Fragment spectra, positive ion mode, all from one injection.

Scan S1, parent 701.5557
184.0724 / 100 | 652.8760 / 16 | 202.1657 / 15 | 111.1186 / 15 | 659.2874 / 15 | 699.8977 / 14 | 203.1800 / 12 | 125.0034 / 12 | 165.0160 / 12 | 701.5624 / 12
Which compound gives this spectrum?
Level 3: SM 34:2;O2 | C39H77N2O6P | [M+H]+. Only the total of carbons and double bonds is known. tR 12.0 min.

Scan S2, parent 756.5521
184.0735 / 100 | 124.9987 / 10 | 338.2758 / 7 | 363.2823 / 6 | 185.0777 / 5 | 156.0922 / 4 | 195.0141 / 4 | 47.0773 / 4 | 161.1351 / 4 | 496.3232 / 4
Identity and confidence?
Lipid: PC 34:3 (C42H78NO8P, [M+H]+). Only the total of carbons and double bonds is known. tR 13.1 min.

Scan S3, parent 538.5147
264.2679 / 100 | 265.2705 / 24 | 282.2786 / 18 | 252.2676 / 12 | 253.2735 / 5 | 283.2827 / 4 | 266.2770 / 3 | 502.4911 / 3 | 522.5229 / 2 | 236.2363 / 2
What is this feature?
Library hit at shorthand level: Cer 18:1;O2/16:0 | C34H67NO3 | [M+H]+. Double-bond positions are not determined. tR 13.7 min.

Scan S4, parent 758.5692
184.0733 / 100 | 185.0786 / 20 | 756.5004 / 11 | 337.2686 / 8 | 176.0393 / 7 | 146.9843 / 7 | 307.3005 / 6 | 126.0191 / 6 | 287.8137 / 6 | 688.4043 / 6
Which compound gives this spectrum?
Lipid PC 34:2 (C42H80NO8P, [M+H]+); chains and positions are not fixed. tR 14.0 min.

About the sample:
Source: Homo sapiens
MS platform: maXis
Study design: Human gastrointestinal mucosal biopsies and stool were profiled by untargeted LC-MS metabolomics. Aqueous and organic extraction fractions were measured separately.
Method: aqueous extract, maXis
Material: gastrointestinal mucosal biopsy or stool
Dataset: Human dataset
